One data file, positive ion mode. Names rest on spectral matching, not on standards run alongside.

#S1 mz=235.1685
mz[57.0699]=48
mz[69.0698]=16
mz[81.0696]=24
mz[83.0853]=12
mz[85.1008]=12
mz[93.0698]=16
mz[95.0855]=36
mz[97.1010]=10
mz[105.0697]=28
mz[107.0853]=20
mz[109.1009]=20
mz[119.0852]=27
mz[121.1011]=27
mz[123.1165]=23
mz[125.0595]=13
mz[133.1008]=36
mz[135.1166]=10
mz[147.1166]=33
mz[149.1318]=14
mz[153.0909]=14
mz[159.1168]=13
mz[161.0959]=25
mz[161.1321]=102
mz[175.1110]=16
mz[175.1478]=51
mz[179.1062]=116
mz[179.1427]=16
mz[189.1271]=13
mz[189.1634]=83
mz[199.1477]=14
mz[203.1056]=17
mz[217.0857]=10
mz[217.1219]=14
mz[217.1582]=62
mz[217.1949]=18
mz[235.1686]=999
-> [M+H]+ of C15H22O2. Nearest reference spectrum Valerenic acid, C12=C(C)CCC1C(C)CCC2C=C(C)C(=O)O; the fit is partial, so an isomer is as likely. Belongs to Lipids and lipid-like molecules / Prenol lipids. Elutes at 1138 s.
Assigned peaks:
- 235.1686: precursor
- 217.1582: C15H21O+ (loss of H2O)
- 199.1477: C15H19+ (loss of 2 H2O)
- 189.1634: C14H21+ (loss of CH2O2)
- 189.1271: C13H17O+ (loss of C2H6O)
- 179.1062: C11H15O2+ (loss of C4H8)
- 175.1110: C12H15O+ (loss of C3H8O)
- 161.1321: C12H17+ (loss of C3H6O2)
- 161.0959: C11H13O+ (loss of C4H10O)
- 159.1168: C12H15+ (loss of C3H8O2)
- 153.0909: C9H13O2+ (loss of C6H10)
- 149.1318: C11H17+ (loss of C4H6O2)
- 147.1166: C11H15+ (loss of C4H8O2)
- 135.1166: C10H15+
- 133.1008: C10H13+
- 125.0595: C7H9O2+
- 123.1165: C9H15+
- 121.1011: C9H13+
- 119.0852: C9H11+
- 109.1009: C8H13+
- 107.0853: C8H11+
- 105.0697: C8H9+
- 97.1010: C7H13+
- 95.0855: C7H11+
- 93.0698: C7H9+
- 83.0853: C6H11+
- 81.0696: C6H9+

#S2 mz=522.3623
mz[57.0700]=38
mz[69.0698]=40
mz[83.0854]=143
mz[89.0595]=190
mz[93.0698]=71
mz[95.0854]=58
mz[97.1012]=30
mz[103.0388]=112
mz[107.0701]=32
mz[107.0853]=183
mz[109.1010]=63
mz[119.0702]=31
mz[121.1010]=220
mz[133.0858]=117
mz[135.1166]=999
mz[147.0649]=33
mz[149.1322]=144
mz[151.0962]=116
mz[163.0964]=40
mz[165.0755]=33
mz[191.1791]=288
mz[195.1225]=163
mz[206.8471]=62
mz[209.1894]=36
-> Ion C26H52NO9+, likely [M+NH4]+ of C26H48O9; structure open. Confidence 0.98. Elutes at 1139 s.
Assigned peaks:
- 195.1225: C8H19O5+
- 191.1791: C14H23+
- 163.0964: C7H15O4+
- 151.0962: C6H15O4+
- 149.1322: C11H17+
- 135.1166: C10H15+
- 133.0858: C6H13O3+
- 121.1010: C9H13+
- 109.1010: C8H13+
- 107.0853: C8H11+
- 103.0388: C4H7O3+
- 95.0854: C7H11+
- 93.0698: C7H9+
- 89.0595: C4H9O2+
- 83.0854: C6H11+

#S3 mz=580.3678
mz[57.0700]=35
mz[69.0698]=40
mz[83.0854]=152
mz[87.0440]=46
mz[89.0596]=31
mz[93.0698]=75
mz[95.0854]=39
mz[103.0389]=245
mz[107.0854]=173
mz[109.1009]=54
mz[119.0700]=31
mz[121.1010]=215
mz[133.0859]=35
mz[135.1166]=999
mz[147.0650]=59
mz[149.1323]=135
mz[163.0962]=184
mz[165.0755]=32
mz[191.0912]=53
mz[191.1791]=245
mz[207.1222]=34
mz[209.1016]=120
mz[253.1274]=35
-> Ion C28H54NO11+, likely [M+NH4]+ of C28H50O11; structure open. Likely class: Carboxylic acids and derivatives. Confidence 0.98. Elutes at 1139 s.
Assigned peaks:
- 209.1016: C8H17O6+
- 191.1791: C14H23+
- 191.0912: C8H15O5+
- 163.0962: C7H15O4+
- 149.1323: C11H17+
- 147.0650: C6H11O4+
- 135.1166: C10H15+
- 121.1010: C9H13+
- 109.1009: C8H13+
- 107.0854: C8H11+
- 103.0389: C4H7O3+
- 93.0698: C7H9+
- 87.0440: C4H7O2+
- 83.0854: C6H11+

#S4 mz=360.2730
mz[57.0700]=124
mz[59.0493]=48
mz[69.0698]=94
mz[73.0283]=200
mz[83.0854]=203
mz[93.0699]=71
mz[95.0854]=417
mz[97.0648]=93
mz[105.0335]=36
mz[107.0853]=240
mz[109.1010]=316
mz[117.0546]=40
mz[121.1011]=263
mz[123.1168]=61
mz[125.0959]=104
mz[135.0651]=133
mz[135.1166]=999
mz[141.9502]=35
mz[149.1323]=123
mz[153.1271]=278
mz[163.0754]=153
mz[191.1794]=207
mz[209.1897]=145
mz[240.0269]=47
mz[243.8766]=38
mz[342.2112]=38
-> Ion C19H38NO5+, likely [M+NH4]+ of C19H34O5; structure open. Confidence 0.94. Elutes at 1142 s.
Assigned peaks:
- 209.1897: C14H25O+
- 191.1794: C14H23+
- 163.0754: C10H11O2+
- 153.1271: C10H17O+
- 149.1323: C11H17+
- 135.1166: C10H15+
- 135.0651: C5H11O4+
- 125.0959: C8H13O+
- 123.1168: C9H15+
- 121.1011: C9H13+
- 109.1010: C8H13+
- 107.0853: C8H11+
- 97.0648: C6H9O+
- 95.0854: C7H11+
- 93.0699: C7H9+
- 83.0854: C6H11+
- 73.0283: C3H5O2+
- 69.0698: C5H9+
- 59.0493: C3H7O+
- 57.0700: C4H9+

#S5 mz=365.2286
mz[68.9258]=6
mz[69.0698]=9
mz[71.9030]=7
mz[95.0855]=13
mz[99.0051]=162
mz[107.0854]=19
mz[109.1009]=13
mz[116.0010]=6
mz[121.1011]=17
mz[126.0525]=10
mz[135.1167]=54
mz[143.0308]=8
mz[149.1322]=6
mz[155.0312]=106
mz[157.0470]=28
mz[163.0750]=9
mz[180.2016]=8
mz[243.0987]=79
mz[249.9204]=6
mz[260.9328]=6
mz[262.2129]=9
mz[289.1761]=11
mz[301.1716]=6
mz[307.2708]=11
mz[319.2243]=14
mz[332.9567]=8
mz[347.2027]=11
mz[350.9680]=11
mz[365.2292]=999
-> Ion C19H34NaO5+, likely [M+Na]+ of C19H34O5; structure open. Another ion of the same compound would help confirm this. Confidence 0.91. Elutes at 1143 s.
Assigned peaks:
- 365.2292: precursor
- 319.2243: C18H32NaO3+ (loss of CH2O2)
- 289.1761: C16H26NaO3+ (loss of C3H8O2)
- 163.0750: C10H11O2+
- 157.0470: C5H10NaO4+
- 155.0312: C5H8NaO4+
- 143.0308: C4H8NaO4+
- 135.1167: C10H15+
- 121.1011: C9H13+
- 109.1009: C8H13+
- 107.0854: C8H11+
- 99.0051: C2H4NaO3+
- 95.0855: C7H11+
- 69.0698: C5H9+

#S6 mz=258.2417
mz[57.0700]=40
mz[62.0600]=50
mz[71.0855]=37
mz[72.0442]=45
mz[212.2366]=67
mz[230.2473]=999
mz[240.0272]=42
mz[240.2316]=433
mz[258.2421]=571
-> Ion C15H32NO2+, likely [M+H]+ of C15H31NO2; structure open. Confidence 0.92. Elutes at 1199 s.
Assigned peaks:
- 258.2421: precursor
- 240.2316: C15H30NO+ (loss of H2O)
- 230.2473: C14H32NO+ (loss of CO)
- 212.2366: C14H30N+ (loss of CH2O2)
- 72.0442: C3H6NO+
- 62.0600: C2H8NO+
- 57.0700: C4H9+

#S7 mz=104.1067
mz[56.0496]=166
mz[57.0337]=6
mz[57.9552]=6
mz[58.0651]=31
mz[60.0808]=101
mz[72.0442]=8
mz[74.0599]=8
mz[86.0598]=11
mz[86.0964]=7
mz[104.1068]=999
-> Composition C5H14NO+; not identified further. Likely class: Organonitrogen compounds. Confidence 1.00. Elutes at 1347 s.
Assigned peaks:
- 104.1068: precursor
- 86.0964: C5H12N+ (loss of H2O)
- 74.0599: C3H8NO+ (loss of C2H6)
- 60.0808: C3H10N+ (loss of C2H4O)
- 58.0651: C3H8N+ (loss of C2H6O)
- 56.0496: C3H6N+ (loss of C2H8O)

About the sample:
Acquired on: Q Exactive HF
Extract: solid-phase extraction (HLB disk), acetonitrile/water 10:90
Method: LC-HRMS Q Exactive HF, positive mode
Setting: river, Luxembourg monitoring
Material: river surface water
Title: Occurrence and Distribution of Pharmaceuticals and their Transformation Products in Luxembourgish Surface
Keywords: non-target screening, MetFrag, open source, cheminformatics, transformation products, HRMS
